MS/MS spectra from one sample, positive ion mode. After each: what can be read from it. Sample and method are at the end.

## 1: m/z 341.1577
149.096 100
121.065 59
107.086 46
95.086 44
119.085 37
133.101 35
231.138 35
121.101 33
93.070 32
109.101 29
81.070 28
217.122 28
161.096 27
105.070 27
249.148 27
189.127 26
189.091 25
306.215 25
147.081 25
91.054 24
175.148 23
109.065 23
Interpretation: Likely formula C15H26O7 ([M+Na]+, ion C15H26NaO7+). This ion alone may not settle the call. RT 9.8 min.
Fragment ions: 81.070 C6H9+; 91.054 C7H7+; 93.070 C7H9+; 95.086 C7H11+; 105.070 C8H9+; 107.086 C8H11+; 109.065 C7H9O+; 109.101 C8H13+; 119.085 C9H11+; 121.065 C8H9O+; 121.101 C9H13+; 133.101 C10H13+; 147.081 C10H11O+; 149.096 C10H13O+; 161.096 C11H13O+; 175.148 C13H19+; 189.091 C12H13O2+; 189.127 C13H17O+; 217.122 C14H17O2+; 249.148 C15H21O3+ (H5NaO4 lost)

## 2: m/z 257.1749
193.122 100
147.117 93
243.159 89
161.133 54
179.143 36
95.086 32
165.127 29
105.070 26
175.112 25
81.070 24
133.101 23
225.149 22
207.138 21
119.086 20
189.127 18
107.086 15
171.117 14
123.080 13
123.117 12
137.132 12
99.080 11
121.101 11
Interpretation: Composition C14H25O4+; not identified further. This ion alone may not settle the call. RT 9.6 min.
Fragment ions: 81.070 C6H9+; 95.086 C7H11+; 99.080 C6H11O+; 105.070 C8H9+; 107.086 C8H11+; 119.086 C9H11+; 121.101 C9H13+; 123.080 C8H11O+; 123.117 C9H15+; 133.101 C10H13+; 137.132 C10H17+; 147.117 C11H15+; 161.133 C12H17+ (C2H8O4 lost); 165.127 C11H17O+ (C3H8O3 lost); 171.117 C13H15+ (CH10O4 lost); 175.112 C12H15O+ (C2H10O3 lost); 179.143 C12H19O+ (C2H6O3 lost); 189.127 C13H17O+ (CH8O3 lost); 193.122 C12H17O2+ (C2H8O2 lost); 207.138 C13H19O2+ (CH6O2 lost); 225.149 C13H21O3+ (CH4O lost); 243.159 C13H23O4+ (CH2 lost)

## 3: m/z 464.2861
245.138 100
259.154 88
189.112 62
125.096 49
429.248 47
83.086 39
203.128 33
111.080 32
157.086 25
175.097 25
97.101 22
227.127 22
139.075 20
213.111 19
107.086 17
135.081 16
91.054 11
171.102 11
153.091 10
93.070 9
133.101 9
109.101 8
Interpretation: Likely formula C22H38O9 ([M+NH4]+, ion C22H42NO9+). RT 9.8 min.
Candidates for C22H38O9 [M+NH4]+, with the chance of each: COC(=O)CCCCCCCC(=O)OCC(O)COC(=O)CCCCCCCC(=O)O (in silico), p=0.05; COC(=O)CCCCCCCC(=O)OC(CO)COC(=O)CCCCCCCC(=O)O (in silico), p=0.04; COC(=O)CCCCCCCC(=O)OCC(CO)OC(=O)CCCCCCCC(=O)O (in silico), p=0.04; other, p=0.87
Fragment ions: 83.086 C6H11+; 91.054 C7H7+; 93.070 C7H9+; 97.101 C7H13+; 107.086 C8H11+; 109.101 C8H13+; 111.080 C7H11O+; 125.096 C8H13O+; 133.101 C10H13+; 135.081 C9H11O+; 139.075 C8H11O2+; 153.091 C9H13O2+; 157.086 C8H13O3+; 171.102 C9H15O3+; 175.097 C8H15O4+; 189.112 C9H17O4+; 203.128 C10H19O4+; 227.127 C12H19O4+; 245.138 C12H21O5+; 259.154 C13H23O5+; 429.248 C22H37O8+ (H2O + NH3 lost)

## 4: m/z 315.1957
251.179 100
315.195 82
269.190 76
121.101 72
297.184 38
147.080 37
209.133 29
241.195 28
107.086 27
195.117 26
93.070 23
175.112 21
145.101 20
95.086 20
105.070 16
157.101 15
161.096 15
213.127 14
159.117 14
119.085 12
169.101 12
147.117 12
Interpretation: Composition C20H27O3+; not identified further. RT 9.9 min.
Fragment ions: 93.070 C7H9+; 95.086 C7H11+; 105.070 C8H9+; 107.086 C8H11+; 119.085 C9H11+; 121.101 C9H13+; 145.101 C11H13+; 147.080 C10H11O+; 147.117 C11H15+; 157.101 C12H13+; 159.117 C12H15+; 161.096 C11H13O+; 169.101 C13H13+; 175.112 C12H15O+; 195.117 C15H15+; 209.133 C16H17+; 213.127 C15H17O+; 241.195 C18H25+ (C2H2O3 lost); 251.179 C19H23+ (CH2O2 + H2O lost); 269.190 C19H25O+ (CH2O2 lost); 315.195 C20H27O3+ (precursor)

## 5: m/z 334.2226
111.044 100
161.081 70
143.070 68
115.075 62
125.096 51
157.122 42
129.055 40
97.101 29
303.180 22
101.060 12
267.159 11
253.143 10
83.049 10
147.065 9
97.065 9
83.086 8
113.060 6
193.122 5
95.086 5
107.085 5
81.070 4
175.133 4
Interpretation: Likely formula C16H28O6 ([M+NH4]+, ion C16H32NO6+). RT 10.0 min.
Fragment ions: 81.070 C6H9+; 83.049 C5H7O+; 83.086 C6H11+; 95.086 C7H11+; 97.065 C6H9O+; 97.101 C7H13+; 101.060 C5H9O2+; 107.085 C8H11+; 111.044 C6H7O2+; 113.060 C6H9O2+; 115.075 C6H11O2+; 125.096 C8H13O+; 129.055 C6H9O3+; 143.070 C7H11O3+; 147.065 C6H11O4+; 157.122 C9H17O2+; 161.081 C7H13O4+; 253.143 C14H21O4+ (C2H11NO2 lost); 267.159 C15H23O4+ (CH9NO2 lost); 303.180 C15H27O6+ (CH5N lost)

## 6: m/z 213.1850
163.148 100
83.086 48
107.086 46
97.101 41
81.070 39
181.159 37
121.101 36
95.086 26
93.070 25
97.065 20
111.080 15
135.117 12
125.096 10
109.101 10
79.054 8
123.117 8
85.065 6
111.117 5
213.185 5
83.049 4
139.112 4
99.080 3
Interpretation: Composition C13H25O2+; not identified further. RT 9.9 min.
Candidates for C13H26O3 [M+H-H2O]+, with the chance of each: methyl 5-hydroxydodecanoate, CCCCCCCC(O)CCCC(=O)OC, p=0.07; methyl 10-hydroxydodecanoate, CCC(O)CCCCCCCCC(=O)OC, p=0.05; methyl 4-hydroxydodecanoate, CCCCCCCCC(O)CCC(=O)OC, p=0.03; other, p=0.85
Fragment ions: 79.054 C6H7+; 81.070 C6H9+; 83.049 C5H7O+; 83.086 C6H11+; 85.065 C5H9O+; 93.070 C7H9+; 95.086 C7H11+; 97.065 C6H9O+; 97.101 C7H13+; 107.086 C8H11+; 109.101 C8H13+; 111.080 C7H11O+; 111.117 C8H15+; 123.117 C9H15+ (C4H10O2 lost); 125.096 C8H13O+ (C5H12O lost); 135.117 C10H15+ (C3H10O2 lost); 139.112 C9H15O+ (C4H10O lost); 163.148 C12H19+ (CH6O2 lost); 181.159 C12H21O+ (CH4O lost); 213.185 C13H25O2+ (precursor)

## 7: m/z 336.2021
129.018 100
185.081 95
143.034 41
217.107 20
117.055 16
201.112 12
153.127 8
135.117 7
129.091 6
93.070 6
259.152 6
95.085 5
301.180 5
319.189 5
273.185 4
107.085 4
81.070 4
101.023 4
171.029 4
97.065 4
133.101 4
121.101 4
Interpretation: Likely formula C15H26O7 ([M+NH4]+, ion C15H30NO7+). Class: Carboxylic acids and derivatives. RT 9.8 min.
Candidates for C15H26O7 [M+NH4]+, with the chance of each: CCCCOC(=O)CC(O)(CC(=O)OCCCC)C(=O)OC (in silico), p=0.08; CCCCOC(=O)CC(O)(CC(=O)OC)C(=O)OCCCC (in silico), p=0.04; other, p=0.88
Fragment ions: 81.070 C6H9+; 93.070 C7H9+; 95.085 C7H11+; 107.085 C8H11+; 117.055 C5H9O3+; 129.018 C5H5O4+; 129.091 C7H13O2+; 135.117 C10H15+; 143.034 C6H7O4+; 153.127 C10H17O+; 201.112 C10H17O4+; 217.107 C10H17O5+

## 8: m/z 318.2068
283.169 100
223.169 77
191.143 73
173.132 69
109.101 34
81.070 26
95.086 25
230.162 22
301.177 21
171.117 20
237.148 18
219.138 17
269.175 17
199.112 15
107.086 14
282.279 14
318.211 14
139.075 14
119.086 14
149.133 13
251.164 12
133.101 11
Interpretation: Composition C19H28NO3+; not identified further. RT 9.7 min.
Fragment ions: 81.070 C6H9+; 95.086 C7H11+; 107.086 C8H11+; 109.101 C8H13+; 119.086 C9H11+; 133.101 C10H13+; 139.075 C8H11O2+; 149.133 C11H17+; 171.117 C13H15+; 173.132 C13H17+; 191.143 C13H19O+; 199.112 C14H15O+; 219.138 C14H19O2+ (C5H9NO lost); 223.169 C14H23O2+ (C5H5NO lost); 237.148 C14H21O3+ (C5H7N lost); 251.164 C15H23O3+ (C4H5N lost); 283.169 C19H23O2+ (H2O + NH3 lost)

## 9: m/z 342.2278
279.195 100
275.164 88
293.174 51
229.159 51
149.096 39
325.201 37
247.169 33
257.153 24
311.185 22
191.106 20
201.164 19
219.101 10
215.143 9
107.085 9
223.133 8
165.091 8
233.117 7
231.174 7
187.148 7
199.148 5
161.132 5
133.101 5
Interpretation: Likely formula C18H28O5 ([M+NH4]+, ion C18H32NO5+). RT 10.0 min.
Fragment ions: 107.085 C8H11+; 133.101 C10H13+; 149.096 C10H13O+; 161.132 C12H17+; 165.091 C10H13O2+; 187.148 C14H19+; 199.148 C15H19+; 201.164 C15H21+; 215.143 C15H19O+; 223.133 C13H19O3+; 229.159 C16H21O+; 231.174 C16H23O+; 247.169 C16H23O2+ (C2H9NO3 lost); 257.153 C17H21O2+ (CH11NO3 lost); 275.164 C17H23O3+ (CH9NO2 lost); 279.195 C17H27O3+ (CH5NO2 lost); 293.174 C17H25O4+ (CH7NO lost); 311.185 C17H27O5+ (CH5N lost); 325.201 C18H29O5+ (NH3 lost)

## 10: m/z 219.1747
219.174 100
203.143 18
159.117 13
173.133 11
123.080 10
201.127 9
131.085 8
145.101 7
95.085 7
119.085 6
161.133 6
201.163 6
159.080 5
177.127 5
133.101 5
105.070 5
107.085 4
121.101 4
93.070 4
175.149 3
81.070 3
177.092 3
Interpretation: Composition C15H23O+; not identified further. RT 9.8 min.
Fragment ions: 81.070 C6H9+; 93.070 C7H9+; 95.085 C7H11+; 105.070 C8H9+; 107.085 C8H11+; 119.085 C9H11+; 121.101 C9H13+ (C6H10O lost); 123.080 C8H11O+ (C7H12 lost); 131.085 C10H11+ (C5H12O lost); 133.101 C10H13+ (C5H10O lost); 145.101 C11H13+ (C4H10O lost); 159.117 C12H15+ (C3H8O lost); 161.133 C12H17+ (C3H6O lost); 173.133 C13H17+ (C2H6O lost); 175.149 C13H19+ (C2H4O lost); 177.127 C12H17O+ (C3H6 lost); 201.163 C15H21+ (H2O lost); 203.143 C14H19O+ (CH4 lost); 219.174 C15H23O+ (precursor)

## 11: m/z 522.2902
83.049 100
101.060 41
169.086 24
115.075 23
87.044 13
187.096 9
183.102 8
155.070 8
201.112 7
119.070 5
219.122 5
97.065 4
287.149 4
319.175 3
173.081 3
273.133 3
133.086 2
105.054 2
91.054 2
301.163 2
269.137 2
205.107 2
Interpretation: Likely formula C24H40O11 ([M+NH4]+, ion C24H44NO11+). Class: Carboxylic acids and derivatives. RT 9.9 min.
Fragment ions: 83.049 C5H7O+; 87.044 C4H7O2+; 97.065 C6H9O+; 101.060 C5H9O2+; 115.075 C6H11O2+; 119.070 C5H11O3+; 155.070 C8H11O3+; 169.086 C9H13O3+; 183.102 C10H15O3+; 187.096 C9H15O4+; 201.112 C10H17O4+; 219.122 C10H19O5+; 287.149 C14H23O6+

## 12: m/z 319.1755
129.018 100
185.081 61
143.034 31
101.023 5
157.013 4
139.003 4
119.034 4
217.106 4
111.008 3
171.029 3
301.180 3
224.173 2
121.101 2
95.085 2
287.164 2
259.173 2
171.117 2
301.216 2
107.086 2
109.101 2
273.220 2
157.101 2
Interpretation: Likely formula C15H26O7 ([M+H]+, ion C15H27O7+). Class: Carboxylic acids and derivatives. RT 9.8 min.
Candidates for C15H26O7 [M+H]+, with the chance of each: CCCCOC(=O)CC(O)(CC(=O)OCCCC)C(=O)OC (in silico), p=0.12; CCCCOC(=O)CC(O)(CC(=O)OC)C(=O)OCCCC (in silico), p=0.07; CCCCOC(CC(=O)OC)(CC(=O)OCCC)C(=O)OC, p=0.03; other, p=0.78
Fragment ions: 101.023 C4H5O3+; 119.034 C4H7O4+; 129.018 C5H5O4+; 143.034 C6H7O4+; 157.013 C6H5O5+; 185.081 C9H13O4+

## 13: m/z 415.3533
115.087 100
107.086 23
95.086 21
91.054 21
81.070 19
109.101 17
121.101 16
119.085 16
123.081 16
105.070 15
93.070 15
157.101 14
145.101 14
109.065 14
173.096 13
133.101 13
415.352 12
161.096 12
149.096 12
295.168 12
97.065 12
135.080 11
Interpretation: Likely formula C23H46N2O4 ([M+H]+, ion C23H47N2O4+). RT 10.0 min.
Fragment ions: 81.070 C6H9+; 91.054 C7H7+; 93.070 C7H9+; 95.086 C7H11+; 97.065 C6H9O+; 105.070 C8H9+; 107.086 C8H11+; 109.065 C7H9O+; 109.101 C8H13+; 115.087 C5H11N2O+; 119.085 C9H11+; 121.101 C9H13+; 123.081 C8H11O+; 133.101 C10H13+; 135.080 C9H11O+; 145.101 C11H13+; 149.096 C10H13O+; 157.101 C12H13+; 161.096 C11H13O+; 173.096 C12H13O+; 415.352 C23H47N2O4+ (precursor)

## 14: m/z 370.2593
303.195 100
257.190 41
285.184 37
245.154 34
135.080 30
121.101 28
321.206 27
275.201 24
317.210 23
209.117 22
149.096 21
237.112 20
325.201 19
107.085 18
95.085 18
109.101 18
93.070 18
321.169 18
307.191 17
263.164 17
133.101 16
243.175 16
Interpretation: Likely formula C20H32O5 ([M+NH4]+, ion C20H36NO5+). RT 9.8 min.
Fragment ions: 93.070 C7H9+; 95.085 C7H11+; 107.085 C8H11+; 109.101 C8H13+; 121.101 C9H13+; 133.101 C10H13+; 135.080 C9H11O+; 149.096 C10H13O+; 209.117 C12H17O3+; 243.175 C17H23O+; 257.190 C18H25O+; 275.201 C18H27O2+ (C2H9NO3 lost); 285.184 C19H25O2+ (CH11NO3 lost); 303.195 C19H27O3+ (CH9NO2 lost); 307.191 C18H27O4+ (C2H9NO lost); 317.210 C20H29O3+ (2 H2O + NH3 lost); 321.206 C19H29O4+ (CH7NO lost); 325.201 C18H29O5+ (C2H7N lost)

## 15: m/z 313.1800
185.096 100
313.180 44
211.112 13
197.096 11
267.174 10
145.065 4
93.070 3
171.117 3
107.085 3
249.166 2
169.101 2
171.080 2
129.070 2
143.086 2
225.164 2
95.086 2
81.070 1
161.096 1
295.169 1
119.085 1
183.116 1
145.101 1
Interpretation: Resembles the [M+H]+ spectrum of 1,4a-dimethyl-9-oxo-7-propan-2-yl-3,4,10,10a-tetrahydro-2H-phenanthrene-1-carboxylic acid (CC(C)c1ccc2c(c1)C(=O)CC1C(C)(C(=O)O)CCCC21C, m/z 315.1955); the precursor differs by -H2. Likely C20H24O3, observed as [M+H]+. Most simply two fewer hydrogens (one more ring or double bond), position undetermined. The link is tentative. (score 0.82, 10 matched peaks). RT 10.1 min.
Fragment ions: 107.085 C8H11+; 129.070 C10H9+; 145.065 C10H9O+; 145.101 C11H13+; 161.096 C11H13O+; 171.080 C12H11O+; 171.117 C13H15+; 185.096 C13H13O+; 197.096 C14H13O+; 211.112 C15H15O+; 225.164 C17H21+ (C3H4O3 lost); 267.174 C19H23O+ (CH2O2 lost); 313.180 C20H25O3+ (precursor)

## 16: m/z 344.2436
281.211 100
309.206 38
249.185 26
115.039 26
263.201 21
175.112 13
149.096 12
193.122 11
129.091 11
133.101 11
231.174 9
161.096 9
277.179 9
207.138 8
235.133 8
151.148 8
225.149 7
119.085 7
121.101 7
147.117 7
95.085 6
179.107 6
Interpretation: Likely formula C18H30O5 ([M+NH4]+, ion C18H34NO5+). RT 9.8 min.
Fragment ions: 95.085 C7H11+; 115.039 C5H7O3+; 119.085 C9H11+; 121.101 C9H13+; 129.091 C7H13O2+; 133.101 C10H13+; 147.117 C11H15+; 149.096 C10H13O+; 151.148 C11H19+; 161.096 C11H13O+; 175.112 C12H15O+; 179.107 C11H15O2+; 225.149 C13H21O3+; 231.174 C16H23O+; 249.185 C16H25O2+ (C2H9NO3 lost); 263.201 C17H27O2+ (CH7NO3 lost); 277.179 C17H25O3+ (CH9NO2 lost); 281.211 C17H29O3+ (CH5NO2 lost); 309.206 C18H29O4+ (H2O + NH3 lost)

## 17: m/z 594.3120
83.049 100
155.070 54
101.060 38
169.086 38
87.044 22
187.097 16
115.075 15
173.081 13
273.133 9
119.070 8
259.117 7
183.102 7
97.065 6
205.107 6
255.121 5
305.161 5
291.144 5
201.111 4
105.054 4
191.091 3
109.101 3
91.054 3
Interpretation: Likely formula C27H44O13 ([M+NH4]+, ion C27H48NO13+). RT 9.9 min.
Fragment ions: 83.049 C5H7O+; 87.044 C4H7O2+; 97.065 C6H9O+; 101.060 C5H9O2+; 115.075 C6H11O2+; 119.070 C5H11O3+; 155.070 C8H11O3+; 169.086 C9H13O3+; 173.081 C8H13O4+; 183.102 C10H15O3+; 187.097 C9H15O4+; 205.107 C9H17O5+; 273.133 C13H21O6+; 291.144 C13H23O7+

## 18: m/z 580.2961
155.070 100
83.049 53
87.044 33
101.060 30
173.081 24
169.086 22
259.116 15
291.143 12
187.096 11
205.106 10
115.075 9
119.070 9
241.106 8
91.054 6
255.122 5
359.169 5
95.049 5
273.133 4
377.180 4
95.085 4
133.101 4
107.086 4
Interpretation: Likely formula C26H42O13 ([M+NH4]+, ion C26H46NO13+). RT 9.7 min.
Fragment ions: 83.049 C5H7O+; 87.044 C4H7O2+; 91.054 C7H7+; 95.049 C6H7O+; 95.085 C7H11+; 101.060 C5H9O2+; 115.075 C6H11O2+; 119.070 C5H11O3+; 133.101 C10H13+; 155.070 C8H11O3+; 169.086 C9H13O3+; 173.081 C8H13O4+; 187.096 C9H15O4+; 205.106 C9H17O5+; 255.122 C13H19O5+; 273.133 C13H21O6+; 291.143 C13H23O7+; 359.169 C17H27O8+; 377.180 C17H29O9+

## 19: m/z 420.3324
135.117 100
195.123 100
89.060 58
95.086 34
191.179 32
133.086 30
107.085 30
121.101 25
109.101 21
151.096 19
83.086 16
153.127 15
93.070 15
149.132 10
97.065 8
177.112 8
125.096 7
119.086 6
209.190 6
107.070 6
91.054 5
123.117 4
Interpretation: Likely formula C22H42O6 ([M+NH4]+, ion C22H46NO6+). RT 9.7 min.
Fragment ions: 83.086 C6H11+; 91.054 C7H7+; 93.070 C7H9+; 95.086 C7H11+; 97.065 C6H9O+; 107.070 C4H11O3+; 107.085 C8H11+; 109.101 C8H13+; 119.086 C9H11+; 121.101 C9H13+; 123.117 C9H15+; 125.096 C8H13O+; 135.117 C10H15+; 149.132 C11H17+; 151.096 C6H15O4+; 153.127 C10H17O+; 191.179 C14H23+; 195.123 C8H19O5+; 209.190 C14H25O+

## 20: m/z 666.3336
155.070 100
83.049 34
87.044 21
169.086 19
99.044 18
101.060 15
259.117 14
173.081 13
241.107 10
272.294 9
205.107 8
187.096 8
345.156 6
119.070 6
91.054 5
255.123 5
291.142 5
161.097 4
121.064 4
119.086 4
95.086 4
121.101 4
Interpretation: Likely formula C30H48O15 ([M+NH4]+, ion C30H52NO15+). Class: Carboxylic acids and derivatives. RT 9.9 min.
Fragment ions: 83.049 C5H7O+; 87.044 C4H7O2+; 91.054 C7H7+; 99.044 C5H7O2+; 101.060 C5H9O2+; 119.070 C5H11O3+; 121.064 C8H9O+; 155.070 C8H11O3+; 161.097 C11H13O+; 169.086 C9H13O3+; 173.081 C8H13O4+; 187.096 C9H15O4+; 205.107 C9H17O5+; 241.107 C12H17O5+; 255.123 C13H19O5+; 259.117 C12H19O6+; 272.294 C17H38NO+

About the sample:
Source given for the study: environmental samples
Acquired on: Q Exactive
Preparation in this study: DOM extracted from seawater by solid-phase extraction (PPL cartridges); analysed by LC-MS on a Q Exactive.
Sample: extract: solid-phase extraction (PPL); method: Q Exactive LC-MS; setting: coral reef; material: coral reef seawater dissolved organic matter
Project: DOM - Curacao Coral Reef
Repository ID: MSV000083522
